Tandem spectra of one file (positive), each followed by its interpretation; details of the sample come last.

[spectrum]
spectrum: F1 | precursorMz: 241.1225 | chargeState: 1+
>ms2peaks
81.0701 0.18 "C6H9+"
93.0700 0.15 "C7H9+"
95.0856 0.12 "C7H11+"
119.0857 0.33 "C9H11+"
135.1170 0.12
143.0856 0.10 "C11H11+"
145.1011 0.17 "C11H13+"
149.1327 0.10
155.0856 0.12 "C12H11+"
157.1014 0.11 "C12H13+"
159.1171 0.15 "C12H15+"
166.0780 0.10
170.0731 0.11 "C12H10O+•"
171.0806 0.33 "C12H11O+"
171.1168 0.18 "C13H15+"
181.1011 0.20 "C14H13+"
183.0808 0.26 "C13H11O+"
198.1041 0.32 "C14H14O+•"
199.1120 1.00 "C14H15O+"
213.1277 0.60 "C15H17O+"
223.1490 0.11
241.1224 0.93 "C16H17O2+ precursor"
-> Ion formula C16H17O2+; adduct and structure open. RT 10.1 min.

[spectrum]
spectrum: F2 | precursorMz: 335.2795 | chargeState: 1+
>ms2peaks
81.0701 0.09 "C6H9+"
83.0858 0.05 "C6H11+"
85.1014 0.23 "C6H13+"
89.0599 1.00
91.0544 0.06 "C7H7+"
93.0701 0.07 "C7H9+"
95.0856 0.07 "C7H11+"
107.0705 0.06 "C4H11O3+"
107.0856 0.07 "C8H11+"
117.0701 0.05 "C9H9+"
119.0858 0.06 "C9H11+"
121.1014 0.05 "C9H13+"
131.0856 0.07 "C10H11+"
133.0861 0.37
133.1009 0.06 "C10H13+"
145.1013 0.05 "C11H13+"
147.1170 0.06 "C11H15+"
151.0968 0.06 "C6H15O4+"
177.1125 0.06
195.1230 0.22 "C8H19O5+"
275.2378 0.05
303.2318 0.32
-> Ion C18H39O5+, likely [M+H]+ of C18H38O5; structure open. RT 10.2 min.
Chance of each structure for C18H38O5 [M+H]+: 2-[2-[2-(2-decoxyethoxy)ethoxy]ethoxy]ethanol, CCCCCCCCCCOCCOCCOCCOCCO (18%); not listed (82%)

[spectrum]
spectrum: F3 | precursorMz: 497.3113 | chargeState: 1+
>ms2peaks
81.0701 0.28 "C6H9+"
83.0494 0.39 "C5H7O+"
93.0701 0.29 "C7H9+"
95.0857 0.24 "C7H11+"
107.0856 0.30 "C8H11+"
109.0651 0.27 "C7H9O+"
109.1014 1.00 "C8H13+"
119.0857 0.20 "C9H11+"
121.1014 0.22 "C9H13+"
135.0805 0.20 "C9H11O+"
145.1015 0.41 "C11H13+"
151.1118 0.25 "C10H15O+"
159.1170 0.32 "C12H15+"
187.1121 0.22 "C13H15O+"
193.1591 0.42 "C13H21O+"
201.1276 0.21 "C14H17O+"
205.1224 0.25 "C13H17O2+"
229.1230 0.24 "C15H17O2+"
303.1961 0.21 "C19H27O3+"
369.2046 0.32
393.2278 0.48 "C22H33O6+"
461.2901 0.43 "C27H41O6+"
-> Ion formula C27H45O8+; adduct and structure open. RT 10.2 min.

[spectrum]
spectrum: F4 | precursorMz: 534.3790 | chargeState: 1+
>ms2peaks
81.0701 0.02 "C6H9+"
93.0700 0.02 "C7H9+"
95.0856 0.05 "C7H11+"
105.0700 0.02 "C8H9+"
107.0856 0.03 "C8H11+"
112.0758 0.07 "C6H10NO+"
113.0962 0.03 "C7H13O+"
119.0857 0.02 "C9H11+"
121.1012 0.02 "C9H13+"
133.1013 0.02 "C10H13+"
141.0912 0.02 "C8H13O2+"
147.1170 0.02 "C11H15+"
156.1023 0.03 "C8H14NO2+"
173.1327 0.03 "C13H17+"
186.1128 0.02 "C9H16NO3+"
190.1591 0.02 "C13H20N+"
208.1698 0.11 "C13H22NO+"
264.1960 0.04 "C16H26NO2+"
282.2068 0.04 "C16H28NO3+"
498.3582 0.06 "C31H48NO4+"
516.3687 0.22 "C31H50NO5+"
534.3793 1.00 "C31H52NO6+ precursor"
-> Ion formula C31H52NO6+; adduct and structure open. RT 10.1 min.

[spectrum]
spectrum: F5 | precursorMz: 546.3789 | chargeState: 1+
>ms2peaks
81.0701 0.10 "C6H9+"
83.0858 0.04
85.1014 0.06 "C6H13+"
86.0965 0.03
95.0857 0.18 "C7H11+"
97.1013 0.06 "C7H13+"
104.1071 0.12
105.0701 0.02
107.0857 0.03
109.1013 0.10 "C8H13+"
111.1170 0.05 "C8H15+"
123.1170 0.06 "C9H15+"
137.1327 0.03
144.1020 0.05 "C7H14NO2+"
184.0736 0.15
211.2059 0.23 "C14H27O+"
229.2165 0.06 "C14H29O2+"
236.1496 0.30 "C10H22NO5+"
285.2428 1.00 "C17H33O3+"
303.2532 0.12 "C17H35O4+"
528.3686 0.08 "C32H50NO5+"
546.3791 0.25 "C32H52NO6+ precursor"
-> LDGTS 22:6, C32H51NO6, [M+H]+; lyso-DGTS or lyso-DGTA betaine lipid by its class-specific fragments. Double-bond position and branching are not determined. RT 10.0 min.

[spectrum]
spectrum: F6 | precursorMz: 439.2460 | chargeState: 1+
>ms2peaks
81.0701 0.09 "C6H9+"
83.0858 0.03
85.1014 0.08 "C6H13+"
95.0856 0.15 "C7H11+"
97.1013 0.04
98.9843 0.14 "H4O4P+"
109.1013 0.10 "C8H13+"
111.1170 0.03
123.1169 0.04 "C9H15+"
137.0000 0.04 "C3H6O4P+"
137.1327 0.02
155.0106 0.46 "C3H8O5P+"
211.2059 0.05 "C14H27O+"
229.2166 0.02
285.2428 1.00 "C17H33O3+"
421.2356 0.10 "C20H38O7P+"
-> Ion formula C20H40O8P+; adduct and structure open. Class: Glycerophospholipids. RT 10.2 min.

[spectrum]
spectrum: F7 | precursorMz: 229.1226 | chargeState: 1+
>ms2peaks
81.0338 0.42 "C5H5O+"
93.0699 0.06 "C7H9+"
95.0856 0.40 "C7H11+"
105.0700 0.14 "C8H9+"
119.0856 0.21 "C9H11+"
123.0806 0.38 "C8H11O+"
133.1014 0.13 "C10H13+"
145.1012 0.11 "C11H13+"
159.0805 0.06 "C11H11O+"
159.1169 0.10 "C12H15+"
161.0963 0.41 "C11H13O+"
169.1013 0.11 "C13H13+"
171.1172 0.07 "C13H15+"
173.0965 0.06 "C12H13O+"
176.1519 0.08
183.1169 0.07 "C14H15+"
185.0963 0.16 "C13H13O+"
187.1120 0.30 "C13H15O+"
211.1267 0.06
211.1483 0.10
214.0992 0.17 "C14H14O2+•"
229.1226 1.00 "C15H17O2+ precursor"
-> Ion formula C15H17O2+; adduct and structure open. RT 10.1 min.

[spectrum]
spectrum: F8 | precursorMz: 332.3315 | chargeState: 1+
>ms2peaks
79.0545 0.01
81.0701 0.03 "C6H9+"
91.0543 0.40 "C7H7+"
93.0700 0.02 "C7H9+"
95.0857 0.02 "C7H11+"
101.0600 0.01
105.0700 0.01
107.0492 0.01
107.0856 0.02
109.1014 0.01
119.0857 0.02 "C9H11+"
121.1013 0.01
131.0858 0.01
133.1013 0.01
145.1012 0.01
149.0964 0.02
150.0997 0.01
240.2688 0.25 "C16H34N+"
251.1629 0.01
300.2033 0.01
315.1947 0.01
332.3316 1.00 "C23H42N+ precursor"
-> Benzyl-dimethyl-tetradecylammonium, CCCCCCCCCCCCCC[N+](C)(C)Cc1ccccc1 or a close isomer (C23H42N, [M]+). Class: Benzene and substituted derivatives. RT 10.1 min.
Chance of each structure for C23H42N [M]+: Benzyl-dimethyl-tetradecylammonium, CCCCCCCCCCCCCC[N+](C)(C)Cc1ccccc1 (91%); not listed (9%)

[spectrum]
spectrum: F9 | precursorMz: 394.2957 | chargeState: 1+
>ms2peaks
79.0545 0.31 "C6H7+"
81.0701 0.41 "C6H9+"
89.0598 0.27
91.0542 0.35 "C7H7+"
93.0700 0.35 "C7H9+"
95.0857 0.33 "C7H11+"
105.0701 0.28 "C8H9+"
107.0856 0.34 "C8H11+"
109.1014 0.28 "C8H13+"
117.0547 1.00 "C5H9O3+"
119.0857 0.40 "C9H11+"
121.1013 0.32 "C9H13+"
129.0701 0.27 "C10H9+"
131.0857 0.31 "C10H11+"
133.1013 0.35 "C10H13+"
145.1013 0.32 "C11H13+"
151.0968 0.37 "C6H15O4+"
157.1014 0.26 "C12H13+"
159.1173 0.28 "C12H15+"
161.0963 0.26 "C11H13O+"
171.1168 0.26 "C13H15+"
179.0921 0.38
-> Best ion formula, uncertain: C23H40NO4+. RT 10.1 min.

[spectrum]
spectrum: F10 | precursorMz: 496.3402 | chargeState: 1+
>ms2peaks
81.0701 0.02
86.0966 0.18 "C5H12N+"
95.0857 0.04
104.1071 0.87 "C5H14NO+"
107.0856 0.02
109.1011 0.02
119.0856 0.02
124.9999 0.07 "C2H6O4P+"
133.1011 0.02
184.0735 1.00 "C5H15NO4P+"
299.2585 0.05 "C18H35O3+"
313.2742 0.03
478.3302 0.09 "C24H49NO6P+"
496.3410 0.20 "C24H51NO7P+ precursor"
-> Level 3: LPC 16:0 | C24H50NO7P | [M+H]+. Branching and the place of the chain on the backbone are not determined. RT 10.1 min.

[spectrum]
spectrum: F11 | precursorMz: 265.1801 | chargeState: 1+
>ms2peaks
81.0701 0.12 "C6H9+"
91.0543 0.32 "C7H7+"
93.0700 0.13 "C7H9+"
95.0856 0.10 "C7H11+"
105.0700 0.12 "C8H9+"
117.0700 0.28 "C9H9+"
119.0857 0.12 "C9H11+"
121.0649 0.14 "C8H9O+"
123.0805 0.15 "C8H11O+"
131.0856 0.32 "C10H11+"
141.0700 0.33
145.1013 0.24 "C11H13+"
157.1014 0.16
159.1171 0.47 "C12H15+"
173.1328 0.24 "C13H17+"
177.0912 0.15 "C11H13O2+"
183.1170 0.80 "C14H15+"
187.1483 0.22 "C14H19+"
201.1275 0.50 "C14H17O+"
205.1589 0.14 "C14H21O+"
233.1539 1.00 "C15H21O2+"
265.1804 0.19 "C16H25O3+ precursor"
-> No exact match. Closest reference: a known compound, COC(=O)C1=CC(O)C23OC1CC2(C)CCC(C(C)C)O3 ([M+H-2H2O]+ 261.1485), shifted by +4.0313 (+H4). 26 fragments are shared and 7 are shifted. Ion formula C16H25O3+. The scaffold is a hypothesis. RT 10.1 min.

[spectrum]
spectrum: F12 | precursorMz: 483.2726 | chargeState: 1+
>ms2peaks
81.0701 0.03
83.0858 0.03
93.0701 0.02
95.0856 0.02
97.1013 0.02
98.9843 0.16 "H4O4P+"
104.1071 0.23
105.1104 0.06
107.0857 0.02
117.0548 0.81 "C5H9O3+"
121.1014 0.03
137.0000 0.06 "C3H6O4P+"
155.0106 1.00 "C3H8O5P+"
184.0734 0.03
197.0211 0.25 "C5H10O6P+"
211.0368 0.02
237.2219 0.02
253.0475 0.36 "C8H14O7P+"
311.2585 0.27 "C19H35O3+"
447.2491 0.02
483.2736 0.02 "C22H44O9P+ precursor"
-> [M+H]+ of LPG 16:1, C22H43O9P. RT 10.2 min.

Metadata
Source given for the study: Ocean Environmental Samples
Mass spectrometer: Q Exactive
Method: Q Exactive
Title: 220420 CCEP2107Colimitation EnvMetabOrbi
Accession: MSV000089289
